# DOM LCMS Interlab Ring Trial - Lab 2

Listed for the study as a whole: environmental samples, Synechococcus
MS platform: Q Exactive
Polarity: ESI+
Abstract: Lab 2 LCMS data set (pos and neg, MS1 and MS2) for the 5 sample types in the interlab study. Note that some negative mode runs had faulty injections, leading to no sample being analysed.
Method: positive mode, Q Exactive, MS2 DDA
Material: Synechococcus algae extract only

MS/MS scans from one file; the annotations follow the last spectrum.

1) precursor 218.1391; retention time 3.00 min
strong (>30%): 183.1014 [C10H15O3+ loss of H2O + NH3]
medium (5-30%): 99.0443 [C5H7O2+] 123.0805 127.0754 [C7H11O2+ loss of C3H9NO2] 144.0655 155.1067 [C9H15O2+ loss of CH5NO2] 165.0909 [C10H13O2+ loss of 2 H2O + NH3]
weak (<5%): 125.0598 137.0959 141.0908
2) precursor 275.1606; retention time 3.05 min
strong (>30%): 72.0808 84.0446 [C4H6NO+] 86.0966 [C5H12N+] 132.1019 [C6H14NO2+]
medium (5-30%): 116.0709 [C5H10NO2+] 144.0657 [C6H10NO3+] 198.1126 [C10H16NO3+ loss of C2H7NO2] 258.1336 [C12H20NO5+ loss of NH3] 275.1610 [C12H23N2O5+ (precursor)]
weak (<5%): 212.1281 [C11H18NO3+ loss of CH5NO2]
3) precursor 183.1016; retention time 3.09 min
strong (>30%): 95.0858 [C7H11+ loss of C3H4O3] 99.0443 [C5H7O2+ loss of C5H8O] 113.9639 123.0805 125.0597 [C7H9O2+ loss of C3H6O] 131.9742 137.0960 159.9691 165.0909 [C10H13O2+ loss of H2O] 183.1013 [C10H15O3+ (precursor)]
4) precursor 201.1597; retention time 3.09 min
strong (>30%): 75.0554 [C2H7N2O+] 201.1595 [C10H21N2O2+ (precursor)]
medium (5-30%): 72.0444 [C3H6NO+] 99.0443 [C5H7O2+] 127.1117 [C8H15O+ loss of C2H6N2O] 169.1334 [C9H17N2O+ loss of CH4O] 183.1014
weak (<5%): 71.0492 [C4H7O+] 86.0965 [C5H12N+] 109.1014 [C8H13+ loss of C2H8N2O2]
5) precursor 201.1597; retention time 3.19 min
strong (>30%): 100.0760 [C5H10NO+] 201.1595 [C10H21N2O2+ (precursor)]
medium (5-30%): 72.0444 [C3H6NO+] 169.1334 [C9H17N2O+ loss of CH4O]
weak (<5%): 75.0554 98.0968 114.1279 156.1384 184.1693
6) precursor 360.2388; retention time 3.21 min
strong (>30%): 184.1331 [C10H18NO2+] 202.1435 [C10H20NO3+] 360.2384 [C18H34NO6+ (precursor)]
medium (5-30%): 166.1226 [C10H16NO+] 228.1595 [C12H22NO3+] 234.1485 252.1597 270.1700 [C14H24NO4+ loss of C4H10O2] 288.1788 342.2281 [C18H32NO5+ loss of H2O]
7) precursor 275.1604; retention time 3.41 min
strong (>30%): 86.0965 [C5H12N+] 146.1175 [C7H16NO2+]
medium (5-30%): 84.0445 [C4H6NO+] 130.0498 [C5H8NO3+] 212.1279 [C11H18NO3+ loss of CH5NO2] 258.1335 [C12H20NO5+ loss of NH3] 275.1602 [C12H23N2O5+ (precursor)]
weak (<5%): 184.1330 [C10H18NO2+ loss of C2H5NO3] 198.1122 [C10H16NO3+ loss of C2H7NO2]
8) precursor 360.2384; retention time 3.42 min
strong (>30%): 174.1124 [C8H16NO3+] 360.2380 [C18H34NO6+ (precursor)]
medium (5-30%): 88.0758 [C4H10NO+] 130.0860 [C6H12NO2+] 156.1018 [C8H14NO2+] 202.1435 [C10H20NO3+] 252.1594 270.1697 [C14H24NO4+ loss of C4H10O2] 288.1805 [C14H26NO5+ loss of C4H8O] 342.2282 [C18H32NO5+ loss of H2O]
9) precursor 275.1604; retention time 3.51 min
strong (>30%): 86.0965 [C5H12N+] 146.1176 [C7H16NO2+]
medium (5-30%): 84.0445 [C4H6NO+] 130.0498 [C5H8NO3+] 212.1279 [C11H18NO3+ loss of CH5NO2] 258.1337 [C12H20NO5+ loss of NH3] 275.1599 [C12H23N2O5+ (precursor)]
weak (<5%): 184.1330 [C10H18NO2+ loss of C2H5NO3] 198.1122 [C10H16NO3+ loss of C2H7NO2]
10) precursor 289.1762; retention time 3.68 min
strong (>30%): 84.0446 [C4H6NO+] 86.0966 [C5H12N+] 146.1176 [C7H16NO2+]
medium (5-30%): 144.0656 [C6H10NO3+] 212.1281 [C11H18NO3+ loss of C2H7NO2] 272.1492 [C13H22NO5+ loss of NH3] 289.1757 [C13H25N2O5+ (precursor)]
weak (<5%): 116.0708
11) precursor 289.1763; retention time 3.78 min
strong (>30%): 86.0966 [C5H12N+] 146.1176 [C7H16NO2+]
medium (5-30%): 84.0446 [C4H6NO+] 144.0656 [C6H10NO3+] 212.1279 [C11H18NO3+ loss of C2H7NO2] 272.1494 [C13H22NO5+ loss of NH3] 289.1772 [C13H25N2O5+ (precursor)]
weak (<5%): 116.0708 [C5H10NO2+]
12) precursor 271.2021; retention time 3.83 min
strong (>30%): 271.2016 [C14H27N2O3+ (precursor)]
medium (5-30%): 99.0920 [C5H11N2+] 225.1963 [C13H25N2O+ loss of CH2O2]
weak (<5%): 109.1015 [C8H13+] 115.1231 [C6H15N2+] 182.0833 197.0787 210.0785 225.1026 253.0943

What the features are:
1 (218.1391): Ion formula C10H20NO4+; adduct and structure open.
2 (275.1606): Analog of gamma-Glutamylleucine (CC(C)CC(N=C(O)CCC(N)C(=O)O)C(=O)O); mass difference +14.0157, +CH2. Likely C12H22N2O5, observed as [M+H]+. Reads as one more CH2 (methylated form or homolog). The link is tentative.
3 (183.1016): Ion formula C10H15O3+; adduct and structure open. Possibly formed in the source.
4 (201.1597): Ion formula C10H21N2O2+; adduct and structure open.
5 (201.1597): Likely formula C10H20N2O2 ([M+H]+, ion C10H21N2O2+).
6 (360.2388): Likely formula C18H33NO6 ([M+H]+, ion C18H34NO6+).
7 (275.1604): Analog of gamma-Glutamylleucine (CC(C)CC(N=C(O)CCC(N)C(=O)O)C(=O)O); mass difference +14.0157, +CH2. That gives C12H22N2O5 ([M+H]+). Most simply one more CH2 (methylated form or homolog), position undetermined.
8 (360.2384): Likely formula C18H33NO6 ([M+H]+, ion C18H34NO6+).
9 (275.1604): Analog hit: gamma-Glutamylleucine | CC(C)CC(N=C(O)CCC(N)C(=O)O)C(=O)O | [M+H]+ | delta +14.0157 | +CH2. Ion C12H23N2O5+, neutral C12H22N2O5. Probably one more CH2 (methylated form or homolog); the site is not known.
10 (289.1762): Likely formula C13H24N2O5 ([M+H]+, ion C13H25N2O5+). Likely class: Carboxylic acids and derivatives.
Ranked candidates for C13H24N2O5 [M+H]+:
  COC(=O)C(N)CCC(=O)NC(CC(C)C)C(=O)OC (in silico) 0.13
  not listed 0.87
11 (289.1763): Likely formula C13H24N2O5 ([M+H]+, ion C13H25N2O5+). Likely class: Carboxylic acids and derivatives.
Ranked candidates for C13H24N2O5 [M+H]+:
  COC(=O)C(N)CCC(=O)NC(CC(C)C)C(=O)OC (in silico) 0.13
  not listed 0.87
12 (271.2021): Likely formula C14H26N2O3 ([M+H]+, ion C14H27N2O3+).
